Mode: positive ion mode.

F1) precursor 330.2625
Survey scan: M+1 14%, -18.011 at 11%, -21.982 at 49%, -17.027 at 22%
- 295.225 / 342 "C18H31O3+ loss of H2O + NH3"
- 277.215 / 999 "C18H29O2+ loss of 2 H2O + NH3"
- 259.205 / 97 "C18H27O+ loss of H9NO3"
- 195.137 / 97
- 189.111 / 563 "C9H17O4+"
- 179.142 / 115 "C12H19O+"
- 171.101 / 278 "C9H15O3+"
- 163.111 / 83 "C11H15O+"
- 161.132 / 97 "C12H17+"
- 155.106 / 157 "C9H15O2+"
- 151.111 / 132 "C10H15O+"
- 149.132 / 92 "C11H17+"
- 147.116 / 87 "C11H15+"
- 139.111 / 117 "C9H15O+"
- 135.116 / 144 "C10H15+"
- 133.100 / 156 "C10H13+"
- 125.095 / 605 "C8H13O+"
- 121.100 / 159 "C9H13+"
- 119.085 / 179 "C9H11+"
- 109.100 / 258 "C8H13+"
- 107.085 / 328 "C8H11+"
- 105.069 / 135 "C8H9+"
- 99.080 / 230 "C6H11O+"
- 98.984 / 195
- 97.101 / 577 "C7H13+"
- 97.064 / 94 "C6H9O+"
- 95.085 / 313 "C7H11+"
- 93.069 / 277 "C7H9+"
- 91.054 / 155 "C7H7+"
- 83.085 / 350 "C6H11+"
- 83.049 / 94 "C5H7O+"
- 81.069 / 365 "C6H9+"
- 79.054 / 208 "C6H7+"
- 71.085 / 368 "C5H11+"
- 69.069 / 222 "C5H9+"
- 67.054 / 473 "C5H7+"
Interpretation: The ion is C18H36NO4+. Likely class: Fatty Acyls. tR 1.8 min. CE 35.

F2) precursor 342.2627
- 324.289 / 479
- 324.252 / 350 "C19H34NO3+ loss of H2O"
- 296.293 / 533
- 279.231 / 999 "C18H31O2+ loss of CH5NO2"
- 261.221 / 323
- 233.225 / 327 "C17H29+"
- 183.137 / 573 "C11H19O2+"
- 180.218 / 272
- 170.116 / 292 "C9H16NO2+"
- 153.126 / 463 "C10H17O+"
- 145.133 / 851
- 135.116 / 406 "C10H15+"
- 109.101 / 767 "C8H13+"
- 107.085 / 340 "C8H11+"
- 95.085 / 610 "C7H11+"
- 88.111 / 333 "C5H14N+"
- 83.085 / 349 "C6H11+"
- 81.952 / 290
- 81.069 / 375 "C6H9+"
- 69.069 / 279 "C5H9+"
- 67.054 / 340 "C5H7+"
- 66.013 / 245
Interpretation: The ion is C19H36NO4+. tR 1.8 min. CE 35.

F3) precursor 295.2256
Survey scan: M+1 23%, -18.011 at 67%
- 295.225 / 251 "C18H31O3+ (precursor)"
- 277.215 / 999 "C18H29O2+ loss of H2O"
- 259.204 / 176 "C18H27O+ loss of 2 H2O"
- 231.210 / 111 "C17H27+ loss of CH2O2 + H2O"
- 179.142 / 194 "C12H19O+"
- 175.147 / 109 "C13H19+"
- 163.111 / 103 "C11H15O+"
- 161.132 / 245 "C12H17+"
- 151.111 / 418 "C10H15O+"
- 149.132 / 116 "C11H17+"
- 147.116 / 190 "C11H15+"
- 137.095 / 115 "C9H13O+"
- 135.116 / 242 "C10H15+"
- 133.100 / 240 "C10H13+"
- 131.085 / 123 "C10H11+"
- 125.095 / 187 "C8H13O+"
- 121.100 / 277 "C9H13+"
- 119.085 / 260 "C9H11+"
- 109.100 / 274 "C8H13+"
- 107.085 / 382 "C8H11+"
- 105.069 / 354 "C8H9+"
- 99.080 / 191 "C6H11O+"
- 97.101 / 223 "C7H13+"
- 95.085 / 492 "C7H11+"
- 95.048 / 270 "C6H7O+"
- 93.069 / 594 "C7H9+"
- 91.054 / 323 "C7H7+"
- 83.085 / 237 "C6H11+"
- 83.049 / 198 "C5H7O+"
- 81.069 / 719 "C6H9+"
- 81.033 / 277 "C5H5O+"
- 79.054 / 350 "C6H7+"
- 71.085 / 364 "C5H11+"
- 69.069 / 316 "C5H9+"
- 67.054 / 628 "C5H7+"
- 57.069 / 179 "C4H9+"
Interpretation: The ion is C18H31O3+. Likely class: Fatty Acyls. tR 1.8 min. CE 35.

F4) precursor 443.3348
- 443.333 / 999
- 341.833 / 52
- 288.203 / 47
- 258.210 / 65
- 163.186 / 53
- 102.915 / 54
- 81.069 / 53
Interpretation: No annotation. tR 1.8 min. CE 35.

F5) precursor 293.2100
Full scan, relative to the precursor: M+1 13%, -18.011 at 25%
- 293.210 / 148 "C18H29O3+ (precursor)"
- 275.199 / 107 "C18H27O2+ loss of H2O"
- 247.205 / 35
- 223.132 / 42 "C13H19O3+ loss of C5H10"
- 163.111 / 30
- 159.116 / 38
- 151.111 / 96 "C10H15O+"
- 149.095 / 60 "C10H13O+"
- 149.023 / 436
- 147.116 / 29
- 137.095 / 64 "C9H13O+"
- 135.079 / 27
- 131.085 / 50 "C10H11+"
- 121.100 / 38
- 121.064 / 39
- 121.028 / 25
- 119.085 / 27
- 109.101 / 28
- 109.064 / 29
- 107.085 / 56 "C8H11+"
- 107.048 / 34
- 105.069 / 55 "C8H9+"
- 101.059 / 999 "C5H9O2+"
- 97.064 / 28
- 95.085 / 67 "C7H11+"
- 95.049 / 128 "C6H7O+"
- 93.069 / 66 "C7H9+"
- 91.054 / 50 "C7H7+"
- 83.085 / 26
- 81.069 / 54 "C6H9+"
- 81.033 / 26
- 79.054 / 67 "C6H7+"
- 71.085 / 63 "C5H11+"
- 67.054 / 93 "C5H7+"
- 59.049 / 115 "C3H7O+"
- 57.070 / 89 "C4H9+"
Interpretation: The ion is C18H29O3+. tR 1.8 min. CE 35.

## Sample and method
Source: Homo sapiens
MS platform: Obitrap ID-X Tribrid
Method: HILIC, positive ESI, metabolomics
Clinical group: deceased body donor
Material: tibial bone
Time: 2-10 days (fresh, pre-placement)
Decomposition stage: Fresh
Study: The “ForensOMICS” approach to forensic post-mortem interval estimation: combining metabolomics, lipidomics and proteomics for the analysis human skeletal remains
